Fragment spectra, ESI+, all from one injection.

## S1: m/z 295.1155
295.1155 Th, 100 precursor / 237.1096 Th, 27 C11H18NaO4+ (loss of C2H2O2) / 207.1002 Th, 14 C10H16NaO3+ (loss of C3H4O3) / 195.0989 Th, 9 C9H16NaO3+ / 181.0845 Th, 9 C8H14NaO3+ / 179.0682 Th, 18 C8H12NaO3+ / 123.0416 Th, 22 C5H8NaO2+ / 90.9766 Th, 14
Identity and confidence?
The ion is C13H20NaO6+. (p = 0.96). Observed at 497 s.

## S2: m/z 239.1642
239.1644 Th, 17 precursor / 221.1537 Th, 9 C14H21O2+ (loss of H2O) / 137.0963 Th, 32 C9H13O+ / 123.0803 Th, 5 C8H11O+ / 109.1011 Th, 42 C8H13+ / 57.0704 Th, 100 C4H9+ / 52.0168 Th, 4
Annotation?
The ion is C14H23O3+. (p = 1.00). Observed at 300 s.

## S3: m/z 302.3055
302.3059 Th, 100 precursor / 284.2955 Th, 6 C18H38NO+ (loss of H2O) / 231.7470 Th, 3 / 106.0865 Th, 8 C4H12NO2+ / 88.0759 Th, 11 C4H10NO+ / 74.9303 Th, 3
Annotation?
C18H40NO2+; most likely C18H39NO2 as [M+H]+. No structure assigned. (p = 0.93). Observed at 714 s.
Structure candidates, most likely first: 2,2'-(Tetradecylimino)diethanol, CCCCCCCCCCCCCCN(CCO)CCO as [M+H]+: 38%; stearic acid, CCCCCCCCCCCCCCCCCC(=O)O as [M+NH4]+: 27%; none of these: 35%

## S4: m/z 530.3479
189.1122 Th, 15 C9H17O4+ / 171.1015 Th, 12 C9H15O3+ / 153.0911 Th, 9 C9H13O2+ / 149.0961 Th, 21 C10H13O+ / 133.1012 Th, 100 C10H13+ / 111.0802 Th, 5 C7H11O+ / 109.0652 Th, 7 C7H9O+ / 91.0544 Th, 6 C7H7+ /
85.0650 Th, 8 C5H9O+ / 57.0705 Th, 6 C4H9+
Identity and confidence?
The ion is C31H48NO6+. Class: Benzene and substituted derivatives. (p = 0.97). Observed at 447 s.

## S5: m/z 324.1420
324.1419 Th, 22 precursor / 279.1204 Th, 5 C13H20NaO5+ (loss of CH3NO) / 278.1450 Th, 4 / 277.1412 Th, 61 / 155.0316 Th, 100 C5H8NaO4+ / 124.1199 Th, 3 / 123.1168 Th, 60 C9H15+ / 115.0391 Th, 13 C5H7O3+ /
95.0859 Th, 3 / 81.0701 Th, 18 C6H9+
Annotation?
C14H23NNaO6+; most likely C14H23NO6 as [M+Na]+. No structure assigned. Class: Fatty Acyls. (p = 0.97). Observed at 337 s.

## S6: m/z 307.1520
307.1514 Th, 100 precursor / 193.0838 Th, 79 C9H14NaO3+ / 141.0526 Th, 6 C5H10NaO3+ / 123.0415 Th, 27 C5H8NaO2+ / 104.9659 Th, 7 / 91.8663 Th, 12 / 50.0797 Th, 5
What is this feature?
The ion is C15H24NaO5+. (p = 0.94). Observed at 260 s.

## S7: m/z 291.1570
291.1576 Th, 100 precursor / 273.1457 Th, 10 C15H22NaO3+ (loss of H2O) / 203.1418 Th, 12 C12H20NaO+ (loss of C3H4O3) / 91.8661 Th, 10 / 56.9797 Th, 5
What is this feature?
The ion is C15H24NaO4+. (p = 0.95). Observed at 260 s.

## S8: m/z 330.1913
138.1277 Th, 24 C9H16N+ / 133.0493 Th, 7 C5H9O4+ / 123.1169 Th, 100 C9H15+ / 116.0708 Th, 9 C5H10NO2+ / 115.0391 Th, 24 C5H7O3+ / 91.8673 Th, 8 / 81.0700 Th, 46 C6H9+ / 69.0702 Th, 11 C5H9+ /
58.0656 Th, 13 C3H8N+ / 56.0500 Th, 13 C3H6N+
Best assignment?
C16H28NO6+; most likely C16H27NO6 as [M+H]+. No structure assigned. Class: Fatty Acyls. (p = 0.94). Observed at 316 s.

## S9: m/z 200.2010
200.2010 Th, 100 precursor / 183.0892 Th, 2 / 116.1072 Th, 3 C6H14NO+ (loss of C6H12) / 102.0914 Th, 13 C5H12NO+ (loss of C7H14) / 91.8666 Th, 2 / 88.0758 Th, 19 C4H10NO+ / 74.0602 Th, 3 C3H8NO+ / 71.0859 Th, 2 C5H11+ /
64.9779 Th, 4 / 57.0704 Th, 7 C4H9+
What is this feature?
C12H26NO+; most likely C12H25NO as [M+H]+. No structure assigned. Class: Fatty Acyls. (p = 0.97). Observed at 360 s.
Structure candidates for C12H25NO [M+H]+, most likely first: Dodecanamide, CCCCCCCCCCCC(N)=O: 38%; N,N-Dimethyldecanamide, CCCCCCCCCC(=O)N(C)C: 6%; none of these: 56%

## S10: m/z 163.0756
163.0753 Th, 19 precursor / 145.1014 Th, 3 / 135.1170 Th, 6 / 135.0805 Th, 18 C9H11O+ (loss of CO) / 119.0855 Th, 3 / 113.9637 Th, 7 / 107.0855 Th, 3 / 107.0492 Th, 35 C7H7O+ (loss of C3H4O) /
106.0370 Th, 5 / 105.0336 Th, 100 C7H5O+ (loss of C3H6O)
Identity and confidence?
The ion is C10H11O2+. (p = 1.00). Observed at 262 s.
Structure candidates for C10H10O2 [M+H]+, most likely first: Allyl benzoate, C=CCOC(=O)c1ccccc1: 40%; 1-phenylbutane-1,2-dione, CCC(=O)C(=O)c1ccccc1: 11%; none of these: 49%

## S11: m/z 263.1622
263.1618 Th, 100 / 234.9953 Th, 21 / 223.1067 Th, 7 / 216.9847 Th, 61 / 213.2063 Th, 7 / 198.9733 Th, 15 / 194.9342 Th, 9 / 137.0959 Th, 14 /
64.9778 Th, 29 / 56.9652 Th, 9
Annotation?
Unknown. Observed at 284 s.

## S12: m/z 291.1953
291.1950 Th, 39 precursor / 250.1888 Th, 9 / 249.2089 Th, 10 / 249.1851 Th, 100 C16H25O2+ (loss of C2H2O) / 233.1536 Th, 7 C15H21O2+ (loss of C3H6O) / 112.8862 Th, 6
Identity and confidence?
The ion is C18H27O3+. (p = 0.99). Observed at 363 s.

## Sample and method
Sample origin: Pseudomonas psychrophila
Acquired on: Q Exactive
Study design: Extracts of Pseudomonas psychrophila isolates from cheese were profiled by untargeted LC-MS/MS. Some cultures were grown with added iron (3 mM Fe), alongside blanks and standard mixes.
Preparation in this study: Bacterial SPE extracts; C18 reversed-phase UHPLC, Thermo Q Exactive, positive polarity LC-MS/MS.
Method: C18 RP, positive, Q Exactive
Project: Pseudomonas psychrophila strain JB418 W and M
